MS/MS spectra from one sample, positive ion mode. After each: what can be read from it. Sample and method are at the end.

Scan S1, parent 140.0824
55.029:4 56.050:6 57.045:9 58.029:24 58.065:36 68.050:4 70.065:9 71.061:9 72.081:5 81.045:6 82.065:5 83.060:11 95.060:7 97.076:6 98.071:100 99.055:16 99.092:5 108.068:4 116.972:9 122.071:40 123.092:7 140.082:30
Likely formula C6H9N3O ([M+H]+, ion C6H10N3O+). RT 540 s.
Fragment ions: 140.082 precursor; 122.071 C6H8N3+ (H2O lost); 99.055 C4H7N2O+ (C2H3N lost); 98.071 C4H8N3+ (C2H2O lost); 97.076 C5H9N2+ (HNCO lost); 95.060 C5H7N2+ (CH3NO lost); 83.060 C4H7N2+ (C2H3NO lost); 82.065 C5H8N+ (CH2N2O lost); 81.045 C4H5N2+ (C2H5NO lost); 72.081 C4H10N+ (C2N2O lost); 71.061 C3H7N2+ (C3H3NO lost); 70.065 C4H8N+ (C2H2N2O lost); 68.050 C4H6N+ (C2H4N2O lost); 58.065 C3H8N+ (C3H2N2O lost); 58.029 C2H4NO+ (C4H6N2 lost); 57.045 C2H5N2+ (C4H5NO lost); 56.050 C3H6N+ (C3H4N2O lost); 55.029 C2H3N2+ (C4H7NO lost)

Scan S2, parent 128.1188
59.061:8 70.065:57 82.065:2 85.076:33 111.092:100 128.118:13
Composition C6H14N3+; not identified further. RT 540 s.
Fragment ions: 128.118 precursor; 111.092 C6H11N2+ (NH3 lost); 85.076 C4H9N2+ (C2H5N lost); 70.065 C4H8N+ (C2H6N2 lost); 59.061 C2H7N2+ (C4H7N lost)
Possible structures for C6H13N3 [M+H]+ (probability): 10% 2-(2-methyl-4,5-dihydroimidazol-1-yl)ethanamine, CC1=NCCN1CCN; 90% something else

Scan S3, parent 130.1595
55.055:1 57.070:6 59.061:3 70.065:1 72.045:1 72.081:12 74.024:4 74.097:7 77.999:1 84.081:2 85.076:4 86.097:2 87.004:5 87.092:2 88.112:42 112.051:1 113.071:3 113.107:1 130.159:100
Composition C8H20N+; not identified further. Likely class: Organonitrogen compounds. RT 540 s.
Fragment ions: 130.159 precursor; 88.112 C5H14N+ (C3H6 lost); 86.097 C5H12N+ (C3H8 lost); 74.097 C4H12N+ (C4H8 lost); 72.081 C4H10N+ (C4H10 lost); 57.070 C4H9+ (C4H11N lost)

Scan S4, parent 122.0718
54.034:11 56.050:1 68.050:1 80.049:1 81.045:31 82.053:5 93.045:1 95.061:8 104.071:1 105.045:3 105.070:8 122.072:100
Composition C6H8N3+; not identified further. RT 541 s.
Fragment ions: 122.072 precursor; 105.045 C6H5N2+ (NH3 lost); 95.061 C5H7N2+ (HCN lost); 81.045 C4H5N2+ (C2H3N lost); 68.050 C4H6N+ (C2H2N2 lost); 54.034 C3H4N+ (C3H4N2 lost)

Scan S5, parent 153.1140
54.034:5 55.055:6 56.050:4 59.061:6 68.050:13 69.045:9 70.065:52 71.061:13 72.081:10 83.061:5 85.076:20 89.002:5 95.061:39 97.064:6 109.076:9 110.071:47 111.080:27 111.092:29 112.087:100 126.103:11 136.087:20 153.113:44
Composition C7H13N4+; not identified further. RT 542 s.
Fragment ions: 153.113 precursor; 136.087 C7H10N3+ (NH3 lost); 126.103 C6H12N3+ (HCN lost); 112.087 C5H10N3+ (C2H3N lost); 111.092 C6H11N2+ (CH2N2 lost); 110.071 C5H8N3+ (C2H5N lost); 109.076 C6H9N2+ (CH4N2 lost); 95.061 C5H7N2+ (C2H6N2 lost); 85.076 C4H9N2+ (C3H4N2 lost); 83.061 C4H7N2+ (C3H6N2 lost); 72.081 C4H10N+ (C3H3N3 lost); 71.061 C3H7N2+ (C4H6N2 lost); 70.065 C4H8N+ (C3H5N3 lost); 69.045 C3H5N2+ (C4H8N2 lost); 68.050 C4H6N+ (C3H7N3 lost); 59.061 C2H7N2+ (C5H6N2 lost); 56.050 C3H6N+ (C4H7N3 lost); 55.055 C4H7+ (C3H6N4 lost); 54.034 C3H4N+ (C4H9N3 lost)

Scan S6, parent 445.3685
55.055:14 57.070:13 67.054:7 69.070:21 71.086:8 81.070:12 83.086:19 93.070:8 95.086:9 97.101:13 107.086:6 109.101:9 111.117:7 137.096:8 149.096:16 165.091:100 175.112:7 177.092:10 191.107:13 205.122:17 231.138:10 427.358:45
Composition C29H49O3+; not identified further. RT 542 s.
Fragment ions: 427.358 C29H47O2+ (H2O lost); 231.138 C15H19O2+; 205.122 C13H17O2+; 191.107 C12H15O2+; 177.092 C11H13O2+; 175.112 C12H15O+; 165.091 C10H13O2+; 149.096 C10H13O+; 137.096 C9H13O+; 111.117 C8H15+; 109.101 C8H13+; 107.086 C8H11+; 97.101 C7H13+; 95.086 C7H11+; 93.070 C7H9+; 83.086 C6H11+; 81.070 C6H9+; 71.086 C5H11+; 69.070 C5H9+; 67.054 C5H7+; 57.070 C4H9+; 55.055 C4H7+

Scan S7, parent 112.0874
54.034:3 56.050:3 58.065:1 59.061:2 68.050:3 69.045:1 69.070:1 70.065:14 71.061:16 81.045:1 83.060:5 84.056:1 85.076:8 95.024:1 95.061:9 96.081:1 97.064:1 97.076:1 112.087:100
Composition C5H10N3+; not identified further. RT 542 s.
Fragment ions: 112.087 precursor; 95.061 C5H7N2+ (NH3 lost); 85.076 C4H9N2+ (HCN lost); 84.056 C3H6N3+ (C2H4 lost); 83.060 C4H7N2+ (CH3N lost); 81.045 C4H5N2+ (CH5N lost); 71.061 C3H7N2+ (C2H3N lost); 70.065 C4H8N+ (CH2N2 lost); 69.045 C3H5N2+ (C2H5N lost); 68.050 C4H6N+ (CH4N2 lost); 59.061 C2H7N2+ (C3H3N lost); 58.065 C3H8N+ (C2H2N2 lost); 56.050 C3H6N+ (C2H4N2 lost); 54.034 C3H4N+ (C2H6N2 lost)

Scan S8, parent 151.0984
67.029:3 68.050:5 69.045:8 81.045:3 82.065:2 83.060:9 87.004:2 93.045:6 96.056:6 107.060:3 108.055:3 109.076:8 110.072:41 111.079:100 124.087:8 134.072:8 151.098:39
Composition C7H11N4+; not identified further. RT 543 s.
Fragment ions: 151.098 precursor; 134.072 C7H8N3+ (NH3 lost); 124.087 C6H10N3+ (HCN lost); 110.072 C5H8N3+ (C2H3N lost); 109.076 C6H9N2+ (CH2N2 lost); 96.056 C4H6N3+ (C3H5N lost); 93.045 C5H5N2+ (C2H6N2 lost); 83.060 C4H7N2+ (C3H4N2 lost); 69.045 C3H5N2+ (C4H6N2 lost); 68.050 C4H6N+ (C3H5N3 lost)

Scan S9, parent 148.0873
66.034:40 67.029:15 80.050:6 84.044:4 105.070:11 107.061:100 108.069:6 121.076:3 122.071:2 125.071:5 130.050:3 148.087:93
Composition C8H10N3+; not identified further. RT 543 s.
Fragment ions: 148.087 precursor; 107.061 C6H7N2+ (C2H3N lost); 80.050 C5H6N+ (C3H4N2 lost); 67.029 C3H3N2+ (C5H7N lost); 66.034 C4H4N+ (C4H6N2 lost)

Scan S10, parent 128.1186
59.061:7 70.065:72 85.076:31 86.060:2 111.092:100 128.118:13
Likely formula C6H13N3 ([M+H]+, ion C6H14N3+). RT 544 s.
Fragment ions: 128.118 precursor; 111.092 C6H11N2+ (NH3 lost); 85.076 C4H9N2+ (C2H5N lost); 70.065 C4H8N+ (C2H6N2 lost); 59.061 C2H7N2+ (C4H7N lost)
Possible structures for C6H13N3 [M+H]+ (probability): 23% 2-(2-methyl-4,5-dihydroimidazol-1-yl)ethanamine, CC1=NCCN1CCN; 6% (2-methyl-1,4,5,6-tetrahydropyrimidin-6-yl)methanamine, CC1=NCCC(CN)N1; 4% 2,6-dimethyl-1,4,5,6-tetrahydropyrimidin-4-amine, CC1=NC(N)CC(C)N1; 67% something else

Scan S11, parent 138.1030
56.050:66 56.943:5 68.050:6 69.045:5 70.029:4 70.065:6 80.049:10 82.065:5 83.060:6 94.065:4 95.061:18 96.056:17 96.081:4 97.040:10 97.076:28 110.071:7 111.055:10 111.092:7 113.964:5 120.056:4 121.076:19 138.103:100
Composition C7H12N3+; not identified further. RT 544 s.
Fragment ions: 138.103 precursor; 121.076 C7H9N2+ (NH3 lost); 111.092 C6H11N2+ (HCN lost); 110.071 C5H8N3+ (C2H4 lost); 97.076 C5H9N2+ (C2H3N lost); 96.081 C6H10N+ (CH2N2 lost); 96.056 C4H6N3+ (C3H6 lost); 95.061 C5H7N2+ (C2H5N lost); 94.065 C6H8N+ (CH4N2 lost); 83.060 C4H7N2+ (C3H5N lost); 82.065 C5H8N+ (C2H4N2 lost); 80.049 C5H6N+ (C2H6N2 lost); 70.065 C4H8N+ (C3H4N2 lost); 69.045 C3H5N2+ (C4H7N lost); 68.050 C4H6N+ (C3H6N2 lost); 56.050 C3H6N+ (C4H6N2 lost)

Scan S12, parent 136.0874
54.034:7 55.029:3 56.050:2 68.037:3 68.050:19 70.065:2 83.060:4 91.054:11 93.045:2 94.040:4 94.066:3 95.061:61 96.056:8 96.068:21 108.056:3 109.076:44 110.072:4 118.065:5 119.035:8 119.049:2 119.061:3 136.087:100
Composition C7H10N3+; not identified further. RT 545 s.
Fragment ions: 136.087 precursor; 119.061 C7H7N2+ (NH3 lost); 110.072 C5H8N3+ (C2H2 lost); 109.076 C6H9N2+ (HCN lost); 108.056 C5H6N3+ (C2H4 lost); 96.056 C4H6N3+ (C3H4 lost); 95.061 C5H7N2+ (C2H3N lost); 94.066 C6H8N+ (CH2N2 lost); 94.040 C4H4N3+ (C3H6 lost); 83.060 C4H7N2+ (C3H3N lost); 68.050 C4H6N+ (C3H4N2 lost); 55.029 C2H3N2+ (C5H7N lost); 54.034 C3H4N+ (C4H6N2 lost)

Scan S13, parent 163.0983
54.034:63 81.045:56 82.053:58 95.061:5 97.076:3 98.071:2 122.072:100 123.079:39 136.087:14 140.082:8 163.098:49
Composition C8H11N4+; not identified further. RT 545 s.
Fragment ions: 163.098 precursor; 136.087 C7H10N3+ (HCN lost); 123.079 C6H9N3+•; 122.072 C6H8N3+ (C2H3N lost); 95.061 C5H7N2+ (C3H4N2 lost); 81.045 C4H5N2+ (C4H6N2 lost); 54.034 C3H4N+ (C5H7N3 lost)

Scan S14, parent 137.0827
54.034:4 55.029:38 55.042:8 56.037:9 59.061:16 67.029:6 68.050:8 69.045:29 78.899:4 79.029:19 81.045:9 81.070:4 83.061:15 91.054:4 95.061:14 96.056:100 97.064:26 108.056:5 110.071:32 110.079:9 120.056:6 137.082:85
Composition C6H9N4+; not identified further. RT 545 s.
Fragment ions: 137.082 precursor; 120.056 C6H6N3+ (NH3 lost); 110.071 C5H8N3+ (HCN lost); 108.056 C5H6N3+ (CH3N lost); 96.056 C4H6N3+ (C2H3N lost); 95.061 C5H7N2+ (CH2N2 lost); 83.061 C4H7N2+ (C2H2N2 lost); 81.045 C4H5N2+ (C2H4N2 lost); 79.029 C4H3N2+ (C2H6N2 lost); 69.045 C3H5N2+ (C3H4N2 lost); 68.050 C4H6N+ (C2H3N3 lost); 67.029 C3H3N2+ (C3H6N2 lost); 59.061 C2H7N2+ (C4H2N2 lost); 55.029 C2H3N2+ (C4H6N2 lost); 54.034 C3H4N+ (C3H5N3 lost)

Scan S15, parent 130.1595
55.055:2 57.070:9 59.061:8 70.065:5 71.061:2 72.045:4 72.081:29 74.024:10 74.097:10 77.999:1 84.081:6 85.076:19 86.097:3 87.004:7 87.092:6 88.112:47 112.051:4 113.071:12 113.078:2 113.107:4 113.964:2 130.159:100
Composition C8H20N+; not identified further. RT 545 s.
Fragment ions: 130.159 precursor; 88.112 C5H14N+ (C3H6 lost); 86.097 C5H12N+ (C3H8 lost); 74.097 C4H12N+ (C4H8 lost); 72.081 C4H10N+ (C4H10 lost); 57.070 C4H9+ (C4H11N lost); 55.055 C4H7+ (C4H13N lost)

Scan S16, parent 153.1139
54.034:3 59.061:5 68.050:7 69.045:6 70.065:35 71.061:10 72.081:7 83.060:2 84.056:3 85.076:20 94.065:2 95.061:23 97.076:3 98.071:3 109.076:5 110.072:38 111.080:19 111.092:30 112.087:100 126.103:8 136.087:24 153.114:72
Composition C7H13N4+; not identified further. RT 545 s.
Fragment ions: 153.114 precursor; 136.087 C7H10N3+ (NH3 lost); 126.103 C6H12N3+ (HCN lost); 112.087 C5H10N3+ (C2H3N lost); 111.092 C6H11N2+ (CH2N2 lost); 110.072 C5H8N3+ (C2H5N lost); 109.076 C6H9N2+ (CH4N2 lost); 95.061 C5H7N2+ (C2H6N2 lost); 85.076 C4H9N2+ (C3H4N2 lost); 72.081 C4H10N+ (C3H3N3 lost); 71.061 C3H7N2+ (C4H6N2 lost); 70.065 C4H8N+ (C3H5N3 lost); 69.045 C3H5N2+ (C4H8N2 lost); 68.050 C4H6N+ (C3H7N3 lost); 59.061 C2H7N2+ (C5H6N2 lost)

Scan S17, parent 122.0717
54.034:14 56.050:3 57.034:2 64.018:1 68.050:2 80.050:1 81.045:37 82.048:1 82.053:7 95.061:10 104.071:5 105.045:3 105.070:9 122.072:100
Composition C6H8N3+; not identified further. RT 545 s.
Fragment ions: 122.072 precursor; 105.045 C6H5N2+ (NH3 lost); 95.061 C5H7N2+ (HCN lost); 81.045 C4H5N2+ (C2H3N lost); 68.050 C4H6N+ (C2H2N2 lost); 56.050 C3H6N+ (C3H2N2 lost); 54.034 C3H4N+ (C3H4N2 lost)

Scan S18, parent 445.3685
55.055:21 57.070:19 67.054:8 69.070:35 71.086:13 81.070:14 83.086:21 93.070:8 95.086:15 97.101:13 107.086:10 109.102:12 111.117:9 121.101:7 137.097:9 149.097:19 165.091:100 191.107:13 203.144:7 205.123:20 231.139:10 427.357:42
Composition C29H49O3+; not identified further. Likely class: Prenol lipids. RT 546 s.
Fragment ions: 427.357 C29H47O2+ (H2O lost); 205.123 C13H17O2+; 191.107 C12H15O2+; 165.091 C10H13O2+; 149.097 C10H13O+; 137.097 C9H13O+; 121.101 C9H13+; 111.117 C8H15+; 109.102 C8H13+; 107.086 C8H11+; 97.101 C7H13+; 95.086 C7H11+; 93.070 C7H9+; 83.086 C6H11+; 81.070 C6H9+; 71.086 C5H11+; 69.070 C5H9+; 67.054 C5H7+; 57.070 C4H9+; 55.055 C4H7+

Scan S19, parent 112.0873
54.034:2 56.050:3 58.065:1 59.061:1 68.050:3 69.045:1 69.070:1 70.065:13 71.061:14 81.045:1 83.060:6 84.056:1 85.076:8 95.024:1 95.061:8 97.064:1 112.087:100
Composition C5H10N3+; not identified further. RT 546 s.
Fragment ions: 112.087 precursor; 95.061 C5H7N2+ (NH3 lost); 85.076 C4H9N2+ (HCN lost); 84.056 C3H6N3+ (C2H4 lost); 83.060 C4H7N2+ (CH3N lost); 81.045 C4H5N2+ (CH5N lost); 71.061 C3H7N2+ (C2H3N lost); 70.065 C4H8N+ (CH2N2 lost); 69.045 C3H5N2+ (C2H5N lost); 68.050 C4H6N+ (CH4N2 lost); 59.061 C2H7N2+ (C3H3N lost); 58.065 C3H8N+ (C2H2N2 lost); 56.050 C3H6N+ (C2H4N2 lost); 54.034 C3H4N+ (C2H6N2 lost)

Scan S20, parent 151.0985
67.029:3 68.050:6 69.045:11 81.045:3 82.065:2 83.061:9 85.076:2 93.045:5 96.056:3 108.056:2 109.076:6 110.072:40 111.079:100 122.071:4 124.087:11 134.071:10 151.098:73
Composition C7H11N4+; not identified further. RT 547 s.
Fragment ions: 151.098 precursor; 134.071 C7H8N3+ (NH3 lost); 124.087 C6H10N3+ (HCN lost); 110.072 C5H8N3+ (C2H3N lost); 109.076 C6H9N2+ (CH2N2 lost); 93.045 C5H5N2+ (C2H6N2 lost); 83.061 C4H7N2+ (C3H4N2 lost); 69.045 C3H5N2+ (C4H6N2 lost); 68.050 C4H6N+ (C3H5N3 lost)

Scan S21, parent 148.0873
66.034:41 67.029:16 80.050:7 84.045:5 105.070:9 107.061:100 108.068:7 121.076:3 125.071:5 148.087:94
Composition C8H10N3+; not identified further. RT 547 s.
Fragment ions: 148.087 precursor; 107.061 C6H7N2+ (C2H3N lost); 80.050 C5H6N+ (C3H4N2 lost); 67.029 C3H3N2+ (C5H7N lost); 66.034 C4H4N+ (C4H6N2 lost)

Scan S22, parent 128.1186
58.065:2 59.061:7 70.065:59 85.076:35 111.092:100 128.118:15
Likely formula C6H13N3 ([M+H]+, ion C6H14N3+). RT 547 s.
Fragment ions: 128.118 precursor; 111.092 C6H11N2+ (NH3 lost); 85.076 C4H9N2+ (C2H5N lost); 70.065 C4H8N+ (C2H6N2 lost); 59.061 C2H7N2+ (C4H7N lost)
Possible structures for C6H13N3 [M+H]+ (probability): 23% 2-(2-methyl-4,5-dihydroimidazol-1-yl)ethanamine, CC1=NCCN1CCN; 6% (2-methyl-1,4,5,6-tetrahydropyrimidin-6-yl)methanamine, CC1=NCCC(CN)N1; 4% 2,6-dimethyl-1,4,5,6-tetrahydropyrimidin-4-amine, CC1=NC(N)CC(C)N1; 67% something else

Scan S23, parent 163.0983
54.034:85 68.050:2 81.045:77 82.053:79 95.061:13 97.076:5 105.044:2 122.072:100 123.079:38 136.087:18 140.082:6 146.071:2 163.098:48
Composition C8H11N4+; not identified further. RT 549 s.
Fragment ions: 163.098 precursor; 136.087 C7H10N3+ (HCN lost); 123.079 C6H9N3+•; 122.072 C6H8N3+ (C2H3N lost); 97.076 C5H9N2+ (C3H2N2 lost); 95.061 C5H7N2+ (C3H4N2 lost); 81.045 C4H5N2+ (C4H6N2 lost); 54.034 C3H4N+ (C5H7N3 lost)

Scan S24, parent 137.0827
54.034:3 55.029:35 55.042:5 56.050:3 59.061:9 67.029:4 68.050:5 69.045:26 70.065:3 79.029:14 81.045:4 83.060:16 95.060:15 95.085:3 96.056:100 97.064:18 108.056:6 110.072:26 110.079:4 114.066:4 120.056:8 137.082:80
Composition C6H9N4+; not identified further. RT 549 s.
Fragment ions: 137.082 precursor; 120.056 C6H6N3+ (NH3 lost); 110.072 C5H8N3+ (HCN lost); 108.056 C5H6N3+ (CH3N lost); 96.056 C4H6N3+ (C2H3N lost); 95.060 C5H7N2+ (CH2N2 lost); 83.060 C4H7N2+ (C2H2N2 lost); 79.029 C4H3N2+ (C2H6N2 lost); 69.045 C3H5N2+ (C3H4N2 lost); 68.050 C4H6N+ (C2H3N3 lost); 67.029 C3H3N2+ (C3H6N2 lost); 59.061 C2H7N2+ (C4H2N2 lost); 55.029 C2H3N2+ (C4H6N2 lost)

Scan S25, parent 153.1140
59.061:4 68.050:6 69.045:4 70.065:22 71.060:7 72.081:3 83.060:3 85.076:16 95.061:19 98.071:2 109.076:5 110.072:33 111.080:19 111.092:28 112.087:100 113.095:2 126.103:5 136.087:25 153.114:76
Composition C7H13N4+; not identified further. RT 549 s.
Fragment ions: 153.114 precursor; 136.087 C7H10N3+ (NH3 lost); 126.103 C6H12N3+ (HCN lost); 112.087 C5H10N3+ (C2H3N lost); 111.092 C6H11N2+ (CH2N2 lost); 110.072 C5H8N3+ (C2H5N lost); 109.076 C6H9N2+ (CH4N2 lost); 95.061 C5H7N2+ (C2H6N2 lost); 85.076 C4H9N2+ (C3H4N2 lost); 71.060 C3H7N2+ (C4H6N2 lost); 70.065 C4H8N+ (C3H5N3 lost); 69.045 C3H5N2+ (C4H8N2 lost); 68.050 C4H6N+ (C3H7N3 lost)

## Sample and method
Species: Mus musculus
Acquired on: Q Exactive
Study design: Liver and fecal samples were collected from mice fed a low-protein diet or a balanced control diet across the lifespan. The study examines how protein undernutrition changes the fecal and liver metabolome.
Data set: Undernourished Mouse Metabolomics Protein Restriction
